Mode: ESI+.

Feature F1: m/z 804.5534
124.994 | 1
175.137 | 1
184.072 | 100 (C5H15NO4P+)
185.074 | 7
186.076 | 2
198.977 | 2
233.173 | 1
458.674 | 1
573.529 | 1
592.547 | 1
617.570 | 2
617.948 | 1
618.019 | 2
631.568 | 2
687.135 | 1
742.479 | 1
784.597 | 3
800.511 | 1
801.433 | 1
801.527 | 1
802.546 | 2
802.598 | 2
804.556 | 64 (C46H79NO8P+ (precursor))
-> Level 3: PC 38:7 | C46H78NO8P | [M+H]+. Observed at 12.7 min.

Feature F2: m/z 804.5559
86.097 | 2
124.999 | 3
184.073 | 100 (C5H15NO4P+)
185.076 | 10
186.076 | 1
198.974 | 3
433.270 | 1
511.245 | 1
529.272 | 1
617.445 | 1
631.580 | 2
661.472 | 1
680.529 | 1
713.612 | 1
738.546 | 2
741.545 | 1
784.573 | 2
800.502 | 1
801.399 | 2
801.520 | 2
801.586 | 1
802.540 | 3
802.600 | 1
804.553 | 54 (C46H79NO8P+ (precursor))
-> Level 3: PC 38:7 | C46H78NO8P | [M+H]+. Observed at 12.7 min.

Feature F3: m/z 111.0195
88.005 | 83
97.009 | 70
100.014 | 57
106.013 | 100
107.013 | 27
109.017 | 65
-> No confident match or formula. Observed at 12.6 min.

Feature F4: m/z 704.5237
124.996 | 1
131.078 | 2
143.086 | 1
171.009 | 1
184.073 | 100 (C5H15NO4P+)
185.073 | 5
211.204 | 1
218.109 | 1
251.047 | 1
315.944 | 1
355.074 | 1
357.072 | 1
369.217 | 2
371.109 | 1
374.099 | 1
448.965 | 1
465.132 | 1
466.207 | 1
479.269 | 1
522.659 | 1
536.685 | 1
538.913 | 1
562.500 | 2
565.448 | 1
568.387 | 1
581.656 | 1
587.323 | 2
611.821 | 2
701.454 | 1
701.511 | 1
702.406 | 3
702.440 | 2
702.518 | 3
702.560 | 3
704.525 | 48 (C38H75NO8P+ (precursor))
-> Fragments are those of a phosphatidylcholine. Mass fits PC 30:1, C38H74NO8P, as [M+H]+. Observed at 13.0 min.

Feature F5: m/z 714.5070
95.085 | 3
109.101 | 3
125.098 | 3
132.101 | 3
153.123 | 4
153.856 | 3
175.149 | 3
184.072 | 21 (C5H15NO4P+)
237.220 | 5 (C16H29O+)
238.225 | 4
257.997 | 3
263.235 | 5 (C18H31O+)
264.276 | 3
301.781 | 3
306.279 | 4 (C20H36NO+)
307.265 | 3
337.273 | 3
355.089 | 3
380.280 | 3
384.862 | 3
450.870 | 3
506.495 | 3
520.189 | 3
572.974 | 3
573.434 | 6
573.487 | 100 (C37H65O4+)
574.491 | 34
575.483 | 5
583.489 | 3
652.485 | 3
669.943 | 3
711.233 | 3
711.490 | 4
711.544 | 5
712.512 | 5
714.509 | 40 (C39H73NO8P+ (precursor))
-> The ion is C39H73NO8P+. Class: Glycerophospholipids. Observed at 12.7 min.

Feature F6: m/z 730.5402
124.998 | 2
146.982 | 3
184.073 | 100 (C5H15NO4P+)
185.075 | 4
476.333 | 1
530.852 | 1
544.431 | 1
563.499 | 3
726.518 | 1
727.511 | 5
728.500 | 2
730.539 | 33 (C40H77NO8P+ (precursor))
-> Likely formula C40H76NO8P ([M+H]+, ion C40H77NO8P+). Class: Glycerophospholipids. Observed at 13.1 min.

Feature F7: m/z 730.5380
86.095 | 1
124.998 | 4 (C2H6O4P+)
184.073 | 100 (C5H15NO4P+)
185.075 | 7
186.077 | 2
563.504 | 3
568.669 | 1
668.434 | 1
726.501 | 1
727.506 | 6
728.517 | 4
730.537 | 56 (C40H77NO8P+ (precursor))
-> Fragments are those of a phosphatidylcholine. Mass fits PC 32:2, C40H76NO8P, as [M+H]+. Observed at 13.1 min.

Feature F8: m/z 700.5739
95.083 | 4
119.089 | 3
125.001 | 3
184.073 | 63
252.271 | 15
260.989 | 4
264.268 | 100 (C18H34N+)
265.270 | 18
266.281 | 5
282.281 | 10
283.283 | 6
293.702 | 4
307.169 | 3
341.917 | 4
355.073 | 4
426.148 | 3
490.505 | 5
496.454 | 8
502.496 | 6 (C34H64NO+)
505.517 | 4
512.956 | 3
520.506 | 35 (C34H66NO2+)
521.488 | 7 (C34H65O3+)
522.516 | 5
538.505 | 5
539.520 | 4
675.965 | 3
676.468 | 4
682.425 | 3
682.560 | 44 (C40H76NO7+ (H2O lost))
683.553 | 17
684.574 | 7
697.479 | 11
698.460 | 16
698.954 | 8
700.578 | 4
-> HexCer 18:1;O2/16:0, C40H77NO8, [M+H]+; hexosylceramide by its class-specific fragments. Observed at 12.9 min.

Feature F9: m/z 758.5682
86.095 | 1
121.097 | 1
124.997 | 3
140.959 | 1
164.006 | 1
166.955 | 1
183.942 | 2
184.073 | 100 (C5H15NO4P+)
185.076 | 5
195.002 | 16
196.004 | 3
203.129 | 1
253.137 | 1
287.181 | 2
301.182 | 1
345.727 | 1
353.301 | 1
358.136 | 1
393.154 | 2
563.507 | 3
564.518 | 5
565.516 | 1
589.541 | 1
591.537 | 9
676.458 | 2
681.463 | 1
686.300 | 1
711.428 | 1
713.960 | 1
754.540 | 3
754.987 | 2
755.420 | 1
755.536 | 8
756.490 | 11
756.996 | 15
758.571 | 43 (C42H81NO8P+ (precursor))
-> Fragments are those of a phosphatidylcholine. Mass fits PC 34:2, C42H80NO8P, as [M+H]+. Observed at 12.8 min.

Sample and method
Species: Mus musculus
MS platform: maXis
Study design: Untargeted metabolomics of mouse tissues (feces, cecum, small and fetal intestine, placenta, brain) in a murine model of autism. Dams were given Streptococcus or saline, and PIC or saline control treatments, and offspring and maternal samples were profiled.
Project: CalTech murine model autism study
Repository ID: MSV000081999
